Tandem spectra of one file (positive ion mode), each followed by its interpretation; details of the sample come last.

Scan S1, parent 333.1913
111.0439 (100) (C6H7O2+) | 101.0597 (79) (C5H9O2+) | 129.0546 (78) (C6H9O3+) | 147.0649 (61) (C6H11O4+ (C10H18O3 lost)) | 215.1270 (53) (C11H19O4+ (C5H10O3 lost)) | 137.0598 (26) (C8H9O2+ (C8H20O5 lost)) | 167.0701 (22) (C9H11O3+ (C7H18O4 lost)) | 149.0959 (21) (C10H13O+ (C6H16O6 lost)) | 315.1833 (20) | 83.0492 (18) (C5H7O+)
C16H29O7+; most likely C16H28O7 as [M+H]+. No structure assigned. It comes off at 4.1 min.

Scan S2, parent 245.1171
187.0752 (100) (C12H11O2+ (C3H6O lost)) | 245.1170 (56) (precursor) | 203.0702 (39) (C12H11O3+ (C3H6 lost)) | 185.0959 (36) (C13H13O+ (C2H4O2 lost)) | 185.0598 (33) (C12H9O2+ (C3H8O lost)) | 157.0649 (22) (C11H9O+ (C4H8O2 lost)) | 159.0804 (16) (C11H11O+ (C4H6O2 lost)) | 145.0646 (10) (C10H9O+ (C5H8O2 lost)) | 227.1070 (9) (C15H15O2+ (H2O lost)) | 173.0598 (9) (C11H9O2+ (C4H8O lost))
Ion formula C15H17O3+; adduct and structure open. It comes off at 2.5 min.

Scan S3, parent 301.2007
301.2007 (100) (precursor) | 111.0439 (80) (C6H7O2+ (C10H22O3 lost)) | 129.0544 (50) (C6H9O3+ (C10H20O2 lost)) | 101.0596 (38) (C5H9O2+) | 147.0650 (14) (C6H11O4+ (C10H18O lost)) | 83.0492 (13) (C5H7O+) | 215.1276 (9) (C11H19O4+ (C5H10O lost)) | 197.1169 (8) (C11H17O3+ (C5H12O2 lost)) | 179.1064 (6) | 151.1116 (3)
Ion formula C16H29O5+; adduct and structure open. It comes off at 4.1 min.

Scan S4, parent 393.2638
127.1116 (100) (C8H15O+) | 393.2632 (95) (precursor) | 233.1148 (81) | 205.1220 (76) (C13H17O2+ (C10H20O3 lost)) | 109.0648 (70) (C7H9O+) | 125.0960 (69) (C8H13O+) | 163.1117 (66) (C11H15O+) | 107.0856 (62) (C8H11+) | 99.0438 (60) (C5H7O2+) | 123.0804 (57) (C8H11O+)
Ion formula C23H37O5+; adduct and structure open. It comes off at 4.5 min.

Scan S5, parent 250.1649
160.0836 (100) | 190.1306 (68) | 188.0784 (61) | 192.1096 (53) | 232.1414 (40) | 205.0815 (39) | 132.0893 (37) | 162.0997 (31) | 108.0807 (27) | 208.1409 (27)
Unassigned. It comes off at 3.1 min.

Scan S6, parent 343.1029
181.0495 (100) (C9H9O4+ (C6H10O5 lost)) | 81.0337 (11) (C5H5O+) | 325.0921 (9) (C15H17O8+ (H2O lost)) | 109.0284 (7) (C6H5O2+) | 140.0465 (6) | 155.0703 (5) (C8H11O3+ (C7H8O6 lost)) | 171.0654 (4) | 99.0441 (3)
Ion formula C15H19O9+; adduct and structure open. Class: Tannins. It comes off at 2.5 min.

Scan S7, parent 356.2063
167.0338 (100) (C8H7O4+ (C10H23NO2 lost)) | 253.1070 (91) (C13H17O5+ (C5H13NO lost)) | 149.0233 (52) (C8H5O3+) | 79.0544 (12) (C6H7+) | 235.0966 (8) | 339.1800 (6) (C18H27O6+ (NH3 lost)) | 95.0857 (4) (C7H11+) | 294.2129 (4) | 167.1058 (4) (C10H15O2+ (C8H15NO4 lost)) | 161.0961 (4)
C18H30NO6+; most likely C18H26O6 as [M+NH4]+. No structure assigned. Class: Benzene and substituted derivatives. It comes off at 4.6 min.
Candidates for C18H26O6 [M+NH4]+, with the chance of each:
  0.28 bis(3-hydroxy-2,2-dimethylpropyl) benzene-1,4-dicarboxylate, CC(C)(CO)COC(=O)c1ccc(C(=O)OCC(C)(C)CO)cc1
  0.06 bis(5-hydroxypentyl) benzene-1,4-dicarboxylate, O=C(OCCCCCO)c1ccc(C(=O)OCCCCCO)cc1
  0.04 bis(3-hydroxy-2,2-dimethylpropyl) benzene-1,3-dicarboxylate, CC(C)(CO)COC(=O)c1cccc(C(=O)OCC(C)(C)CO)c1
  0.04 bis(2-hydroxypentyl) benzene-1,4-dicarboxylate, CCCC(O)COC(=O)c1ccc(C(=O)OCC(O)CCC)cc1
  0.58 not listed

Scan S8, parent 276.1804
88.0757 (100) (C4H10NO+ (C9H16O4 lost)) | 215.1279 (55) (C11H19O4+ (C2H7NO lost)) | 276.1826 (38) (precursor) | 106.0863 (12) (C4H12NO2+ (C9H14O3 lost)) | 234.0842 (9) | 125.0956 (6) (C8H13O+ (C5H13NO4 lost))
C13H26NO5+; most likely C13H25NO5 as [M+H]+. No structure assigned. It comes off at 2.5 min.
Candidates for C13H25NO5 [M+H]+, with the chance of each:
  0.20 O=C(O)CCCCCCCC(=O)OCCNCCO (in silico)
  0.80 not listed

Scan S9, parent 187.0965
141.0910 (100) (C8H13O2+ (CH2O2 lost)) | 81.0701 (54) (C6H9+ (C3H6O4 lost)) | 99.0803 (45) (C6H11O+ (C3H4O3 lost)) | 109.0646 (38) (C7H9O+ (C2H6O3 lost)) | 127.0753 (30) | 169.0860 (29) (C9H13O3+ (H2O lost)) | 97.0649 (28) (C6H9O+ (C3H6O3 lost)) | 123.0802 (24) (C8H11O+ (CH2O2 + H2O lost)) | 187.0952 (24) (precursor) | 95.0857 (17) (C7H11+ (C2H4O4 lost))
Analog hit: Sebacic acid | O=C(O)CCCCCCCCC(=O)O | [M+H-H2O]+ | delta +1.9793 | +O -CH2. Ion formula C9H15O4+. The link is tentative. It comes off at 0.7 min.

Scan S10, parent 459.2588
111.0440 (100) (C6H7O2+) | 101.0596 (68) (C5H9O2+) | 459.2604 (63) (precursor) | 129.0545 (55) (C6H9O3+) | 227.1276 (50) (C12H19O4+) | 83.0493 (29) (C5H7O+) | 147.0651 (26) (C6H11O4+) | 81.0700 (20) (C6H9+) | 215.1274 (19) (C11H19O4+) | 133.1014 (15) (C10H13+)
Ion formula C23H39O9+; adduct and structure open. It comes off at 4.2 min.

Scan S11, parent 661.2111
181.0495 (100) (C9H9O4+) | 177.0541 (41) (C10H9O3+) | 151.0388 (19) (C8H7O3+) | 149.0597 (11) (C9H9O2+) | 301.1082 (6) | 118.1269 (5) | 617.6724 (5) | 418.9040 (4) | 137.9783 (4)
C32H37O15+; most likely C32H36O15 as [M+H]+. No structure assigned. It comes off at 3.2 min.

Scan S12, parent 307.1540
149.0233 (100) (C8H5O3+ (C9H18O2 lost)) | 203.0701 (69) (C12H11O3+ (C5H12O2 lost)) | 253.1069 (60) (C13H17O5+ (C4H6 lost)) | 307.1538 (11) (precursor) | 221.0808 (10) (C12H13O4+ (C5H10O lost)) | 235.0963 (6) (C13H15O4+ (C4H8O lost)) | 167.0338 (6) (C8H7O4+ (C9H16O lost))
Ion formula C17H23O5+; adduct and structure open. Class: Benzene and substituted derivatives. It comes off at 4.2 min.

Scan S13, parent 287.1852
111.0440 (100) (C6H7O2+ (C9H20O3 lost)) | 101.0597 (40) (C5H9O2+ (C10H18O3 lost)) | 129.0544 (38) (C6H9O3+ (C9H18O2 lost)) | 83.0492 (22) (C5H7O+) | 183.1014 (22) (C10H15O3+ (C5H12O2 lost)) | 147.0650 (14) (C6H11O4+ (C9H16O lost)) | 137.0959 (11) (C9H13O+ (C6H14O4 lost)) | 215.1277 (11) (C11H19O4+ (C4H8O lost)) | 165.0909 (11) | 287.1853 (9) (precursor)
Ion formula C15H27O5+; adduct and structure open. It comes off at 3.7 min.

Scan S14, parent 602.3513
170.1174 (100) (C9H16NO2+) | 227.1278 (52) (C12H19O4+) | 125.0960 (39) (C8H13O+) | 414.2494 (22) (C21H36NO7+ (C7H17NaO4 lost)) | 97.1011 (22) (C7H13+) | 153.0910 (21) (C9H13O2+) | 189.1120 (20) (C9H17O4+) | 107.0856 (17) (C8H11+) | 397.2220 (15) | 135.0798 (13) (C9H11O+)
Ion formula C28H53NNaO11+; adduct and structure open. Another ion of the same compound would help confirm this. It comes off at 4.9 min.

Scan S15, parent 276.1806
158.1177 (100) (C8H16NO2+ (C5H10O3 lost)) | 140.1071 (44) (C8H14NO+ (C5H12O4 lost)) | 276.1827 (29) (precursor) | 204.1227 (27) (C9H18NO4+ (C4H8O lost)) | 186.1128 (16) (C9H16NO3+ (C4H10O2 lost)) | 95.0855 (13) (C7H11+ (C6H15NO5 lost)) | 187.0968 (7) (C9H15O4+ (C4H11NO lost)) | 97.1012 (6) (C7H13+ (C6H13NO5 lost)) | 123.0801 (4) (C8H11O+ (C5H15NO4 lost)) | 132.0855 (3)
C13H26NO5+; most likely C13H25NO5 as [M+H]+. No structure assigned. Class: Carboxylic acids and derivatives. It comes off at 0.7 min.

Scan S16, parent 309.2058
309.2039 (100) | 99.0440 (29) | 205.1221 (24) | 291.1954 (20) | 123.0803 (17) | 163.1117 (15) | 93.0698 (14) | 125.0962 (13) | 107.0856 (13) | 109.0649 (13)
Unknown. It comes off at 4.0 min.

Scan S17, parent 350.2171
129.0545 (100) (C6H9O3+) | 111.0439 (93) (C6H7O2+) | 215.1280 (84) (C11H19O4+ (C5H13NO3 lost)) | 301.2011 (75) | 101.0595 (75) (C5H9O2+) | 147.0652 (52) (C6H11O4+) | 315.1809 (22) (C16H27O6+ (H2O + NH3 lost)) | 83.0493 (18) (C5H7O+) | 229.1062 (13) | 224.9799 (13)
C16H32NO7+; most likely C16H28O7 as [M+NH4]+. No structure assigned. It comes off at 4.1 min.

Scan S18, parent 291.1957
291.1953 (100) (precursor) | 205.1221 (84) (C13H17O2+ (C5H10O lost)) | 273.1848 (27) (C18H25O2+ (H2O lost)) | 163.1117 (25) (C11H15O+ (C7H12O2 lost)) | 99.0440 (17) (C5H7O2+ (C13H20O lost)) | 83.0491 (16) | 109.0648 (15) (C7H9O+ (C11H18O2 lost)) | 149.0962 (14) (C10H13O+ (C8H14O2 lost)) | 123.0802 (14) (C8H11O+ (C10H16O2 lost)) | 187.1117 (14) (C13H15O+ (C5H12O2 lost))
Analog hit: Isopetasol | CC(C)=C1CC2(C)C(=CC1=O)CCC(O)C2C | [M+H]+ | delta +56.0262 | +C3H4O. That gives C18H26O3 ([M+H]+). The link is tentative. Co-elutes with S16, which gives this ion as a fragment: possibly formed in the source. It comes off at 4.0 min.

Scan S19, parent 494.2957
215.1279 (100) (C11H19O4+) | 459.2587 (70) (C23H39O9+ (H2O + NH3 lost)) | 227.1279 (58) (C12H19O4+) | 111.0441 (51) (C6H7O2+) | 129.0546 (33) (C6H9O3+) | 101.0597 (29) (C5H9O2+) | 125.0962 (27) (C8H13O+) | 245.1381 (25) (C12H21O5+) | 147.0654 (19) (C6H11O4+) | 97.1011 (17) (C7H13+)
C23H44NO10+; most likely C23H40O10 as [M+NH4]+. No structure assigned. It comes off at 4.3 min.

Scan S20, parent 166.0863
120.0808 (100) (C8H10N+ (CH2O2 lost)) | 166.0861 (30) (precursor) | 138.0550 (13) (C7H8NO2+ (C2H4 lost)) | 122.0964 (12) (C8H12N+ (CO2 lost)) | 103.0542 (4) | 131.0492 (3) | 148.0751 (3) | 148.1120 (3)
Ion formula C9H12NO2+; adduct and structure open. It comes off at 0.5 min.

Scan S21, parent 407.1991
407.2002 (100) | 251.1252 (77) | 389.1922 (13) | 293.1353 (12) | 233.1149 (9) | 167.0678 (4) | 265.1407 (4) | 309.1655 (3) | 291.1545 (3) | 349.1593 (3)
Unassigned. It comes off at 3.6 min.

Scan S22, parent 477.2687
227.1276 (100) (C12H19O4+) | 111.0440 (91) (C6H7O2+) | 129.0545 (65) (C6H9O3+) | 101.0597 (52) (C5H9O2+) | 459.2608 (43) | 215.1275 (36) (C11H19O4+) | 147.0652 (36) (C6H11O4+) | 245.1381 (32) (C12H21O5+) | 331.2114 (23) (C17H31O6+ (C6H10O4 lost)) | 83.0492 (21) (C5H7O+)
Ion formula C23H41O10+; adduct and structure open. It comes off at 4.2 min.

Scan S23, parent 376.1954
213.1118 (100) (C11H17O4+ (C6H13NO4 lost)) | 145.0495 (90) (C6H9O4+) | 85.0285 (21) (C4H5O2+) | 231.1225 (15) (C11H19O5+ (C6H11NO3 lost)) | 107.0855 (13) (C8H11+) | 323.1507 (11) | 359.1697 (10) (C17H27O8+ (NH3 lost)) | 123.0800 (10) (C8H11O+) | 127.0385 (9) (C6H7O3+) | 97.0648 (9) (C6H9O+)
C17H30NO8+; most likely C17H26O8 as [M+NH4]+. No structure assigned. It comes off at 3.9 min.

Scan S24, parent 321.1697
149.0233 (100) (C8H5O3+ (C10H20O2 lost)) | 253.1069 (97) (C13H17O5+ (C5H8 lost)) | 217.0859 (60) (C13H13O3+ (C5H12O2 lost)) | 321.1697 (43) (precursor) | 167.0338 (41) (C8H7O4+ (C10H18O lost)) | 235.0965 (11) (C13H15O4+ (C5H10O lost)) | 79.0544 (4) | 161.0231 (3)
Ion formula probably C18H25O5+. It comes off at 4.6 min.

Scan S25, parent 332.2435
251.1642 (100) (C15H23O3+ (C2H11NO2 lost)) | 109.1013 (85) (C8H13+) | 233.1534 (66) (C15H21O2+ (C2H13NO3 lost)) | 169.1219 (53) (C10H17O2+ (C7H17NO3 lost)) | 175.1126 (53) (C12H15O+ (C5H19NO4 lost)) | 173.1170 (48) (C9H17O3+ (C8H17NO2 lost)) | 125.0597 (48) (C7H9O2+) | 93.0698 (40) (C7H9+) | 97.0648 (36) (C6H9O+) | 85.0651 (35) (C5H9O+)
Ion formula C17H34NO5+; adduct and structure open. It comes off at 3.9 min.

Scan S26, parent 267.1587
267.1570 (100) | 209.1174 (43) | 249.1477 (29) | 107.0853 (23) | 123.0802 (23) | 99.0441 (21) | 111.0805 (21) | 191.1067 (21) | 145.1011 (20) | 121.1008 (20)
Not annotated. It comes off at 3.5 min.

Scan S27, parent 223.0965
105.0334 (100) (C7H5O+ (C5H10O3 lost)) | 223.0964 (51) (precursor) | 83.0492 (13) (C5H7O+ (C7H8O3 lost)) | 123.0439 (8) (C7H7O2+ (C5H8O2 lost)) | 95.0491 (4) | 101.0597 (3) | 79.0544 (3)
Ion formula C12H15O4+; adduct and structure open. Class: Benzene and substituted derivatives. It comes off at 4.5 min.

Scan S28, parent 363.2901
99.0440 (100) | 95.0855 (79) (C7H11+) | 93.0699 (74) (C7H9+) | 107.0855 (68) (C8H11+) | 133.1011 (66) (C10H13+) | 109.1010 (65) (C8H13+) | 149.1326 (61) (C11H17+) | 135.1167 (61) (C10H15+) | 121.1010 (49) (C9H13+) | 81.0700 (48) (C6H9+)
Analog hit: FA 18:4 ethyl ester | [M+H]+ | delta +58.0419 | +C3H6O. That gives C23H38O3 ([M+H]+). The scaffold is a hypothesis. It comes off at 4.5 min.

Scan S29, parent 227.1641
151.1117 (100) (C10H15O+ (C3H8O2 lost)) | 125.0961 (95) (C8H13O+ (C5H10O2 lost)) | 209.1536 (59) (C13H21O2+ (H2O lost)) | 109.1012 (48) (C8H13+ (C5H10O3 lost)) | 99.0804 (35) (C6H11O+ (C7H12O2 lost)) | 123.0804 (33) (C8H11O+ (C5H12O2 lost)) | 191.1430 (32) (C13H19O+ (2 H2O lost)) | 169.1223 (24) (C10H17O2+ (C3H6O lost)) | 127.0753 (19) (C7H11O2+ (C6H12O lost)) | 107.0855 (18) (C8H11+ (C5H12O3 lost))
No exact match. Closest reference: 10-Hydroxydecanoic acid, O=C(O)CCCCCCCCCO ([M+H-H2O]+ 171.1380), shifted by +56.0262 (+C3H4O). That gives C13H23O3+. The scaffold is a hypothesis. It comes off at 2.9 min.

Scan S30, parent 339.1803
167.0338 (100) (C8H7O4+ (C10H20O2 lost)) | 149.0233 (91) (C8H5O3+ (C10H22O3 lost)) | 253.1069 (77) (C13H17O5+ (C5H10O lost)) | 79.0544 (22) (C6H7+) | 235.0964 (6) (C13H15O4+ (C5H12O2 lost)) | 339.1779 (6) (precursor) | 123.0439 (5) (C7H7O2+) | 105.0334 (3)
Ion formula C18H27O6+; adduct and structure open. Class: Benzene and substituted derivatives. It comes off at 4.6 min.

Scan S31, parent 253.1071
167.0338 (100) (C8H7O4+ (C5H10O lost)) | 149.0233 (81) (C8H5O3+ (C5H12O2 lost)) | 79.0544 (33) (C6H7+ (C7H10O5 lost)) | 123.0440 (6) (C7H7O2+ (C6H10O3 lost)) | 105.0335 (5) (C7H5O+ (C6H12O4 lost)) | 185.0443 (3)
Ion formula C13H17O5+; adduct and structure open. Class: Benzene and substituted derivatives. Co-elutes with S30, which gives this ion as a fragment: possibly formed in the source. It comes off at 4.6 min.

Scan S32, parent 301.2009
301.2007 (100) (precursor) | 111.0440 (76) (C6H7O2+ (C10H22O3 lost)) | 129.0545 (55) (C6H9O3+ (C10H20O2 lost)) | 240.2320 (53) | 101.0596 (42) (C5H9O2+) | 147.0651 (30) (C6H11O4+ (C10H18O lost)) | 83.0492 (18) (C5H7O+) | 215.1274 (10) (C11H19O4+ (C5H10O lost)) | 197.1170 (9) (C11H17O3+ (C5H12O2 lost)) | 179.1064 (6)
Ion formula C16H29O5+; adduct and structure open. It comes off at 4.7 min.

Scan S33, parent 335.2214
335.2199 (100) (precursor) | 125.0961 (19) (C8H13O+) | 151.1114 (18) (C10H15O+ (C10H16O3 lost)) | 105.0698 (16) (C8H9+) | 123.0806 (16) (C8H11O+) | 95.0856 (15) (C7H11+) | 107.0855 (14) (C8H11+) | 119.0855 (14) (C9H11+) | 93.0699 (14) (C7H9+) | 99.0439 (13)
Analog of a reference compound (CC1=C(CCC(C)CC(=O)O)C2(C)CCCC(C)(C)C2C(=O)C1); mass difference +13.9793, +O -H2. Formula C20H30O4, [M+H]+. The scaffold is a hypothesis. It comes off at 4.4 min.

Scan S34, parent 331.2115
331.2114 (100) (precursor) | 111.0440 (95) (C6H7O2+) | 129.0545 (56) (C6H9O3+) | 101.0597 (48) (C5H9O2+) | 99.0804 (24) (C6H11O+) | 147.0651 (21) (C6H11O4+ (C11H20O2 lost)) | 83.0492 (20) (C5H7O+) | 227.1277 (17) (C12H19O4+ (C5H12O2 lost)) | 81.0700 (15) (C6H9+) | 245.1382 (8) (C12H21O5+ (C5H10O lost))
Ion formula C17H31O6+; adduct and structure open. Class: Fatty Acyls. It comes off at 3.7 min.

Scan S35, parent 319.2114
111.0439 (100) (C6H7O2+) | 129.0545 (76) (C6H9O3+ (C10H22O3 lost)) | 215.1277 (66) (C11H19O4+ (C5H12O2 lost)) | 101.0596 (63) (C5H9O2+) | 301.2006 (56) (C16H29O5+ (H2O lost)) | 147.0651 (23) (C6H11O4+ (C10H20O2 lost)) | 83.0492 (12) (C5H7O+) | 197.1167 (10) | 179.1068 (6) | 151.1115 (3)
C16H31O6+; most likely C16H30O6 as [M+H]+. No structure assigned. Class: Fatty Acyls. It comes off at 4.1 min.
Candidates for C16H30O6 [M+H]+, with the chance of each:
  0.21 bis(3-hydroxy-2,2-dimethylpropyl) hexanedioate, CC(C)(CO)COC(=O)CCCCC(=O)OCC(C)(C)CO
  0.05 bis(5-hydroxypentyl) hexanedioate, O=C(CCCCC(=O)OCCCCCO)OCCCCCO
  0.74 not listed

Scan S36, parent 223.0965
105.0334 (100) (C7H5O+ (C5H10O3 lost)) | 223.0964 (55) (precursor) | 83.0492 (15) (C5H7O+ (C7H8O3 lost)) | 123.0439 (8) (C7H7O2+ (C5H8O2 lost)) | 95.0491 (4) | 79.0544 (4) | 101.0597 (3)
Ion formula C12H15O4+; adduct and structure open. Class: Benzene and substituted derivatives. It comes off at 2.7 min.

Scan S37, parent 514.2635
479.2274 (100) (C25H35O9+ (H2O + NH3 lost)) | 351.1796 (85) (C19H27O6+ (C6H13NO4 lost)) | 227.1275 (83) (C12H19O4+) | 149.0231 (66) (C8H5O3+) | 253.1068 (61) (C13H17O5+) | 461.2173 (47) (C25H33O8+ (2 H2O + NH3 lost)) | 235.0965 (44) (C13H15O4+) | 111.0438 (42) (C6H7O2+) | 265.1070 (39) (C14H17O5+) | 167.0337 (39) (C8H7O4+)
C25H40NO10+; most likely C25H36O10 as [M+NH4]+. No structure assigned. It comes off at 4.5 min.

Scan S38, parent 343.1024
181.0495 (100) (C9H9O4+ (C6H10O5 lost)) | 81.0336 (15) (C5H5O+) | 325.0917 (11) (C15H17O8+ (H2O lost)) | 140.0467 (8) | 109.0284 (6) (C6H5O2+) | 155.0702 (6) (C8H11O3+ (C7H8O6 lost)) | 85.0285 (5) (C4H5O2+) | 171.0652 (4) (C8H11O4+ (C7H8O5 lost))
Ion formula C15H19O9+; adduct and structure open. Class: Tannins. It comes off at 2.9 min.

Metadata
Source given for the study: Homo sapiens
Acquired on: Q Exactive
Sample: setting: house; extract: ethanol; material: surface swab
Study: Homechem LCMS data
MassIVE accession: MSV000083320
